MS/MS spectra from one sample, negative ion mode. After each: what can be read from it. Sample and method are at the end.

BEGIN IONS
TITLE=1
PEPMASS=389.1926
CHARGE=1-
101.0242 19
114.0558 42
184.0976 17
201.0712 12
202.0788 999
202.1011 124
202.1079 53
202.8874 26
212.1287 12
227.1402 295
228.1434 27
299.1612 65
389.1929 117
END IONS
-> Unknown. It comes off at 11.5 min. Energy setting: 25.

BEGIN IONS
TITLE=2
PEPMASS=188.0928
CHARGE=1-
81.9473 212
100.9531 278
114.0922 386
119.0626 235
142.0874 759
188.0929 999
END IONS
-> The ion is C8H14NO4-. Estimated probability 0.99. It comes off at 10.7 min. Energy setting: 25.
Fragment ions: 188.0929 C8H14NO4- precursor; 142.0874 C7H12NO2- loss of CH2O2; 114.0922 C6H12NO- loss of C2H2O3

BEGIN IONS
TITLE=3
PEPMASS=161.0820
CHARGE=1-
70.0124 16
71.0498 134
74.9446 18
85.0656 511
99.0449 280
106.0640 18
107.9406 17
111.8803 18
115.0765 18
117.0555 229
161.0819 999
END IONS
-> The ion is C7H13O4-. Estimated probability 1.00. It comes off at 12.7 min. Energy setting: 25.
Fragment ions: 161.0819 C7H13O4- precursor; 117.0555 C5H9O3- loss of C2H4O; 99.0449 C5H7O2- loss of C2H6O2; 85.0656 C5H9O- loss of C2H4O3; 71.0498 C4H7O- loss of C3H6O3

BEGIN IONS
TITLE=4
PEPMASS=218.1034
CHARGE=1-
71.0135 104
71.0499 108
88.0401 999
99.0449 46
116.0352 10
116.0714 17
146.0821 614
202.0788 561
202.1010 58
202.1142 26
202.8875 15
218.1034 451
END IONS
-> Neutral formula C9H17NO5 ([M-H]-); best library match pantothenic acid, SMILES CC(C)(CO)C(O)C(=O)NCCC(=O)O. (Organic oxygen compounds / Organooxygen compounds). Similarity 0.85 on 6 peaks. It comes off at 11.9 min. Energy setting: 25.
Fragment ions: 218.1034 C9H16NO5- precursor; 146.0821 C6H12NO3- (*NC(=O)C(O)C(C)(C)CO); 116.0714 C5H10NO2- loss of C4H6O3; 116.0352 C4H6NO3- (*C(=O)NCCC(=O)O); 99.0449 C5H7O2- loss of C4H9NO3; 88.0401 C3H6NO2- loss of C6H10O3; 71.0499 C4H7O- (*C(C)(C)CO); 71.0135 C3H3O2- loss of C6H13NO3

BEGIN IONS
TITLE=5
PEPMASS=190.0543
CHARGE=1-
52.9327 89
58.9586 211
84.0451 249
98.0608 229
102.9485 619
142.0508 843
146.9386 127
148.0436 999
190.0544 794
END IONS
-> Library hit: N-acetyl-dl-methionine; C7H13NO3S; [M-H]-; CSCCC(NC(C)=O)C(=O)O. Belongs to Organic acids and derivatives / Carboxylic acids and derivatives. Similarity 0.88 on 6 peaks. It comes off at 13.0 min. Energy setting: 25.
Fragment ions: 190.0544 C7H12NO3S- precursor; 148.0436 C5H10NO2S- loss of C2H2O; 142.0508 C6H8NO3- loss of CH4S; 98.0608 C5H8NO- loss of C2H4O2S; 84.0451 C4H6NO- loss of C3H6O2S

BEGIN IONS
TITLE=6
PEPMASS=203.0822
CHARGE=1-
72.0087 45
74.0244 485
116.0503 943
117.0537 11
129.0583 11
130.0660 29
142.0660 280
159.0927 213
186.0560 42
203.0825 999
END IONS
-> [M-H]-, C11H12N2O2, c12ccccc1[nH]cc2CC(N)C(=O)O, Tryptophan [level 2]. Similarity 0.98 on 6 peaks. It comes off at 12.0 min. Energy setting: 25.
Fragment ions: 203.0825 C11H11N2O2- precursor; 186.0560 C11H8NO2- loss of NH3; 159.0927 C10H11N2- loss of CO2; 142.0660 C10H8N- loss of CH3NO2; 116.0503 C8H6N- (*c1c[nH]c2ccccc12); 74.0244 C2H4NO2- glycinate; 72.0087 C2H2NO2- loss of C9H9N

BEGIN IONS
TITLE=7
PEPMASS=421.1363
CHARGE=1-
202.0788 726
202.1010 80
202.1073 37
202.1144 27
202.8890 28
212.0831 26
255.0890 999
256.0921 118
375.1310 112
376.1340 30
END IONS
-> The ion is C18H21N4O8-. Class: Pteridines and derivatives. Estimated probability 0.93. It comes off at 13.1 min. Energy setting: 25.
Fragment ions: 375.1310 C17H19N4O6- loss of CH2O2; 255.0890 C13H11N4O2- loss of C5H10O6

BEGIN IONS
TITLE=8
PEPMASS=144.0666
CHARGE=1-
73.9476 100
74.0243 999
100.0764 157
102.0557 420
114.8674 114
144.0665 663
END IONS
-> Ion C6H10NO3-, likely [M-H]- of C6H11NO3; structure open. Class: Carboxylic acids and derivatives. Estimated probability 0.98. It comes off at 11.1 min. Energy setting: 25.
Ranked candidates for C6H11NO3 [M-H]-: N-Isobutyrylglycine, CC(C)C(=O)NCC(=O)O 16%; N-butyrylglycine, CCCC(=O)NCC(=O)O 10%; something else 74%
Fragment ions: 144.0665 C6H10NO3- precursor; 102.0557 C4H8NO2- loss of C2H2O; 100.0764 C5H10NO- loss of CO2; 74.0243 C2H4NO2- loss of C4H6O

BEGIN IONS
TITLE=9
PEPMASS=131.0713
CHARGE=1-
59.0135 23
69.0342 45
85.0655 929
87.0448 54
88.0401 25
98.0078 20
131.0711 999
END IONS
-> The ion is C6H11O3-. Estimated probability 1.00. It comes off at 14.2 min. Energy setting: 25.
Fragment ions: 131.0711 C6H11O3- precursor; 87.0448 C4H7O2- loss of C2H4O; 85.0655 C5H9O- loss of CH2O2; 69.0342 C4H5O- loss of C2H6O2

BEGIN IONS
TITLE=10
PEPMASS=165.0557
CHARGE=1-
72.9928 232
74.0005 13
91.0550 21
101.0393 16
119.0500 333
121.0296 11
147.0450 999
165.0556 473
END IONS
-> The ion is C9H9O3-. Estimated probability 1.00. It comes off at 14.7 min. Energy setting: 25.
Fragment ions: 165.0556 C9H9O3- precursor; 147.0450 C9H7O2- loss of H2O; 119.0500 C8H7O- loss of CH2O2; 72.9928 C2HO3- loss of C7H8

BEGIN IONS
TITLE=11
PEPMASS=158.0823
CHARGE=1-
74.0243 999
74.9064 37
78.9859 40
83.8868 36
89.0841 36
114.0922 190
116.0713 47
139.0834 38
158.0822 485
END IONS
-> Ion C7H12NO3-, likely [M-H]- of C7H13NO3; structure open. Class: Carboxylic acids and derivatives. Estimated probability 0.97. It comes off at 13.4 min. Energy setting: 25.
Ranked candidates for C7H13NO3 [M-H]-: Isovalerylglycine, CC(C)CC(=O)NCC(=O)O 8%; Gly-C5:0, CCCCC(=O)NCC(=O)O 7%; 2-methylbutyrylglycine, CCC(C)C(=O)NCC(=O)O 5%; something else 80%
Fragment ions: 158.0822 C7H12NO3- precursor; 116.0713 C5H10NO2- loss of C2H2O; 114.0922 C6H12NO- loss of CO2; 74.0243 C2H4NO2- loss of C5H8O

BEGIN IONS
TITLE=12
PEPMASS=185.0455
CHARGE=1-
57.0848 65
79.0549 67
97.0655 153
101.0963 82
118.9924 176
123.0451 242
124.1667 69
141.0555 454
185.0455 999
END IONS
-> Ion C8H9O5-, likely [M-H]- of C8H10O5; structure open. Estimated probability 0.94. It comes off at 13.8 min. Energy setting: 25.
Ranked candidates for C8H10O5 [M-H]-: Endothall, O=C(O)C1C2CCC(O2)C1C(=O)O 14%; 3-(2-hydroxy-4-methyl-5-oxo-2H-furan-3-yl)propanoic acid, CC1=C(CCC(=O)O)C(O)OC1=O 10%; O=C(O)C1=CC(O)CC(C(=O)O)C1 (in silico) 4%; something else 72%
Fragment ions: 185.0455 C8H9O5- precursor; 141.0555 C7H9O3- loss of CO2; 123.0451 C7H7O2- loss of CH2O3; 97.0655 C6H9O- loss of C2O4; 79.0549 C6H7- loss of C2H2O5

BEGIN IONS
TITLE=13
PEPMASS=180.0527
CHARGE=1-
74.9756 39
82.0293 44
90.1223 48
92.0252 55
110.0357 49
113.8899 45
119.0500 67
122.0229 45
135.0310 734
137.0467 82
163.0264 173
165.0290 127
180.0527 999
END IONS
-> Ion C6H6N5O2-, likely [M-H]- of C6H7N5O2; structure open. Class: Imidazopyrimidines. Estimated probability 0.97. It comes off at 9.3 min. Energy setting: 25.
Ranked candidates for C6H7N5O2 [M-H]-: 2-imino-7-methyl-3H-purine-6,8-diol, Cn1c(=O)[nH]c2[nH]c(N)nc(=O)c21 11%; 2-amino-9-methyl-1,7-dihydropurine-6,8-dione, Cn1c(=O)[nH]c2c(=O)[nH]c(N)nc21 11%; 2-amino-3-methyl-7,9-dihydropurine-6,8-dione, Cn1c(N)nc(=O)c2[nH]c(=O)[nH]c21 8%; Cn1c(=O)[nH]c2c(N)[nH]c(=O)nc21 8%; 2-amino-4a,5,7,8-tetrahydropteridine-4,6-dione, NC1=NC(=O)C2NC(=O)CNC2=N1 4%; something else 58%
Fragment ions: 180.0527 C6H6N5O2- precursor; 165.0290 C5H3N5O2-•; 137.0467 C5H5N4O- loss of HNCO; 135.0310 C5H3N4O- loss of CH3NO; 110.0357 C4H4N3O- loss of C2H2N2O; 92.0252 C4H2N3- loss of C2H4N2O2; 82.0293 C4H4NO- loss of C2H2N4O

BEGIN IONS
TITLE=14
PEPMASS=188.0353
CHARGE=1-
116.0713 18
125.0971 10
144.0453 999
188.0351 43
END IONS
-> Ion C10H6NO3-, likely [M-H]- of C10H7NO3; structure open. Estimated probability 0.96. It comes off at 14.2 min. Energy setting: 25.
Ranked candidates for C10H7NO3 [M-H]-: Kynurenic acid, O=C(O)c1cc(=O)c2ccccc2[nH]1 30%; something else 70%
Fragment ions: 188.0351 C10H6NO3- precursor; 144.0453 C9H6NO- loss of CO2

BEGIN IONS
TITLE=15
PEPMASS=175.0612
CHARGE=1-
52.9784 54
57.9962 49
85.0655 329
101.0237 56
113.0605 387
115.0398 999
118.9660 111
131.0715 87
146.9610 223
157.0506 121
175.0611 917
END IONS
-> [M-H]-, C7H12O5, CC(C)C(O)(CC(=O)O)C(=O)O, 2-Isopropylmalic acid [level 2]. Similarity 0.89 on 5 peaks. It comes off at 13.3 min. Energy setting: 25.
Fragment ions: 175.0611 C7H11O5- precursor; 157.0506 C7H9O4- loss of H2O; 131.0715 C6H11O3- loss of CO2; 115.0398 C5H7O3- (*C(O)(C(=O)O)C(C)C); 113.0605 C6H9O2- loss of CH2O3; 85.0655 C5H9O- loss of C2H2O4

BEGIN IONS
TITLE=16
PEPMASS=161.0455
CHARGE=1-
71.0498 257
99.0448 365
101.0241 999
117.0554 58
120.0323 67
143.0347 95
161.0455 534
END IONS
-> The ion is C6H9O5-. Estimated probability 1.00. It comes off at 11.5 min. Energy setting: 25.
Fragment ions: 161.0455 C6H9O5- precursor; 143.0347 C6H7O4- loss of H2O; 117.0554 C5H9O3- loss of CO2; 101.0241 C4H5O3- loss of C2H4O2; 99.0448 C5H7O2- loss of CH2O3; 71.0498 C4H7O- loss of C2H2O4

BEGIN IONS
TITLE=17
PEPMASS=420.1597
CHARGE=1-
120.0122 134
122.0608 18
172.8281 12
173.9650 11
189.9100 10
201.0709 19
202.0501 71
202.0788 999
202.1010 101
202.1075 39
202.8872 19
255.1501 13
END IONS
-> C20H26N3O5S- fits the precursor and fragments; [M-H]- of C20H27N3O5S. Structure not assigned. It comes off at 14.1 min. Energy setting: 25.
Fragment ions: 120.0122 C3H6NO2S-

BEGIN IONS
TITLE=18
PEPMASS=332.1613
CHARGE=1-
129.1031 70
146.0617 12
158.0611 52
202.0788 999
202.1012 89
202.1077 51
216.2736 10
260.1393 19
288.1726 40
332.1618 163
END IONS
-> Formula only (level 4): C17H23N3O4, [M-H]-. It comes off at 13.1 min. Energy setting: 25.
Fragment ions: 332.1618 C17H22N3O4- precursor; 158.0611 C10H8NO- loss of C7H14N2O3; 129.1031 C6H13N2O-

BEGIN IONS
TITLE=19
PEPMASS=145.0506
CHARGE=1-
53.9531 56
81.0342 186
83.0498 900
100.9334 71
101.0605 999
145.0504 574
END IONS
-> The ion is C6H9O4-. Class: Fatty Acyls. Estimated probability 1.00. It comes off at 12.6 min. Energy setting: 25.
Fragment ions: 145.0504 C6H9O4- precursor; 101.0605 C5H9O2- loss of CO2; 83.0498 C5H7O- loss of CH2O3; 81.0342 C5H5O- loss of CH2O2 + H2O

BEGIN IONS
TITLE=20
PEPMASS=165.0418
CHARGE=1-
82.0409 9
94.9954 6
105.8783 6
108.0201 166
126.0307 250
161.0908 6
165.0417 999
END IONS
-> Formula only (level 4): C6H6N4O2, [M-H]-. It comes off at 11.1 min. Energy setting: 25.
Fragment ions: 165.0417 C6H5N4O2- precursor; 126.0307 C4H4N3O2- loss of C2HN; 108.0201 C4H2N3O- loss of C2H3NO

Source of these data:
Organism or sample type: Homo sapiens
Mass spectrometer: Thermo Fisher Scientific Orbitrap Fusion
Sample metadata: clinical group: maternal vitamin D deficient (25-D <20 ng/mL); material: infant stool; extract: methanol; vitamin d status: Low; sample source: Infant Stool MS Ionization; chromatography: Reversed phase; Phenomenex Luna C18 (100 mm x 1 mm, 3-micron, 100 angstrom Pore)
Dataset: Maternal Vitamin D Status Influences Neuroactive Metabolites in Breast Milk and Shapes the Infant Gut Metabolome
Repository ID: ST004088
